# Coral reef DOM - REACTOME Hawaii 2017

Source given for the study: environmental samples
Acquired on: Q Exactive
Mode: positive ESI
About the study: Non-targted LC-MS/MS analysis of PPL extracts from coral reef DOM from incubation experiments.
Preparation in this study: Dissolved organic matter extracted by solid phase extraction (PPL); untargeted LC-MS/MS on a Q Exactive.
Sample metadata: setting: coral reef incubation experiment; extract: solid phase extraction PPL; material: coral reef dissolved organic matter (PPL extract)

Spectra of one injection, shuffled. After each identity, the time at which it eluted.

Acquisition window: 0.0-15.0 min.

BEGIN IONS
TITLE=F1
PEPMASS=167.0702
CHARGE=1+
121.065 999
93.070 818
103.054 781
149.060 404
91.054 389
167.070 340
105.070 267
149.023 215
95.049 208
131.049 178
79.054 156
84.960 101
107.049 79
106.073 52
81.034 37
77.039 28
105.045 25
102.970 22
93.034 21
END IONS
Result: C9H10O3, [M+H]+: 3-phenyllactic acid or an isomer (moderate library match). O=C(O)C(O)Cc1ccccc1. Belongs to Phenylpropanoids and polyketides > Phenylpropanoic acids. It comes off at 3.38 min.
Peaks:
- 79.054 C6H7+ (C3H4O3 lost)
- 91.054 C7H7+ (C2H4O3 lost)
- 93.070 C7H9+ (C2H2O3 lost)
- 103.054 C8H7+ (CH2O2 + H2O lost)
- 105.070 C8H9+ (CH2O3 lost)
- 107.049 C7H7O+ (C2H4O2 lost)
- 121.065 C8H9O+ (CH2O2 lost)
- 131.049 C9H7O+ (2 H2O lost)
- 149.060 C9H9O2+ (H2O lost)
- 167.070 C9H11O3+ (precursor)

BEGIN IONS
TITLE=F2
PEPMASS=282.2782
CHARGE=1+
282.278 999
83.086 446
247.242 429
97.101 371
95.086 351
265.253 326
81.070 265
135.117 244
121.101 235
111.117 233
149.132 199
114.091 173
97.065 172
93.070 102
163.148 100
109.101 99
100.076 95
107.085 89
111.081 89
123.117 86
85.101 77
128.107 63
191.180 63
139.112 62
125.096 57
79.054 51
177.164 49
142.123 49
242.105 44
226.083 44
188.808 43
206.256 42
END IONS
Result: Level 3: C18H35NO | [M+H]+ | FA 18:1 amide or isomer. Compound class: fatty acid amide. It comes off at 11.23 min.
Peaks:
- 81.070 C6H9+
- 83.086 C6H11+
- 85.101 C6H13+
- 95.086 C7H11+
- 97.065 C6H9O+
- 97.101 C7H13+
- 100.076 C5H10NO+
- 107.085 C8H11+
- 109.101 C8H13+
- 111.081 C7H11O+
- 111.117 C8H15+
- 114.091 C6H12NO+
- 121.101 C9H13+
- 123.117 C9H15+
- 125.096 C8H13O+
- 128.107 C7H14NO+
- 135.117 C10H15+
- 139.112 C9H15O+
- 142.123 C8H16NO+
- 149.132 C11H17+
- 247.242 C18H31+ (H2O + NH3 lost)
- 265.253 C18H33O+ (NH3 lost)
- 282.278 C18H36NO+ (precursor)

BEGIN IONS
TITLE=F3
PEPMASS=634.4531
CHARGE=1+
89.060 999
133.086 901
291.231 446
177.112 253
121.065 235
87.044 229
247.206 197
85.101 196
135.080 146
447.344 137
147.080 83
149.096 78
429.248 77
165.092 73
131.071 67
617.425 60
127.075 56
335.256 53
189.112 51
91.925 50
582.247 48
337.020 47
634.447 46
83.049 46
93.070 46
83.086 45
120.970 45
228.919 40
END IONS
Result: Tentative: Nonoxynol-9 (C33H60O10, [M+NH4]+), CCCCCCCCCc1ccc(OCCOCCOCCOCCOCCOCCOCCOCCOCCO)cc1, or a close isomer. Class: Benzenoids / Phenol ethers. It comes off at 10.65 min.
Peaks:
- 85.101 C6H13+
- 87.044 C4H7O2+
- 89.060 C4H9O2+
- 93.070 C7H9+
- 121.065 C8H9O+
- 131.071 C6H11O3+
- 133.086 C6H13O3+
- 135.080 C9H11O+
- 147.080 C10H11O+
- 149.096 C10H13O+
- 165.092 C10H13O2+
- 177.112 C8H17O4+
- 247.206 C17H27O+
- 291.231 C19H31O2+
- 335.256 C21H35O3+
- 617.425 C33H61O10+ (NH3 lost)
- 634.447 C33H64NO10+ (precursor)

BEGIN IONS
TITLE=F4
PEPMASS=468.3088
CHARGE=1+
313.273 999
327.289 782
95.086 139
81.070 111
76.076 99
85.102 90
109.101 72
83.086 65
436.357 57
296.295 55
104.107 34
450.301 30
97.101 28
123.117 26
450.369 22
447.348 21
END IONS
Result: Fragments are those of a lysophosphatidylethanolamine. Mass fits LPE 17:0, C22H46NO7P, as [M+H]+. The spectrum gives chain length, not branching or attachment site. It comes off at 10.26 min.
Peaks:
- 76.076 C3H10NO+
- 81.070 C6H9+
- 83.086 C6H11+
- 85.102 C6H13+
- 95.086 C7H11+
- 109.101 C8H13+
- 296.295 C19H38NO+
- 313.273 C19H37O3+
- 327.289 C20H39O3+

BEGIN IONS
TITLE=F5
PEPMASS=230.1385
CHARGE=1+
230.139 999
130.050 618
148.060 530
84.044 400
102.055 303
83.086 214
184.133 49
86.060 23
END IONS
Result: C11H19NO4, [M+H]+, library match (level 2). SMILES O=C(O)CCC(NC1CCCCC1)C(=O)O. It comes off at 1.83 min.
Peaks:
- 83.086 C6H11+ from *C1CCCCC1
- 84.044 C4H6NO+
- 102.055 C4H8NO2+
- 130.050 C5H8NO3+
- 148.060 C5H10NO4+ from *NC(CCC(=O)O)C(=O)O
- 184.133 C10H18NO2+ (CH2O2 lost)
- 230.139 C11H20NO4+ (precursor)

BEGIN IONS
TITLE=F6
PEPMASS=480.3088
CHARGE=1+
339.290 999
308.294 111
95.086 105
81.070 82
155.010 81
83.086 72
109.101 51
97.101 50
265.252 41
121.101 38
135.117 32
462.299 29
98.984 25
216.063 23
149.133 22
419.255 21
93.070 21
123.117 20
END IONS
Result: Level 3: LPE 18:1 | C23H46NO7P | [M+H]+. It comes off at 10.28 min.
Peaks:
- 81.070 C6H9+
- 83.086 C6H11+
- 95.086 C7H11+
- 97.101 C7H13+
- 109.101 C8H13+
- 155.010 C3H8O5P+
- 265.252 C18H33O+
- 308.294 C20H38NO+
- 339.290 C21H39O3+
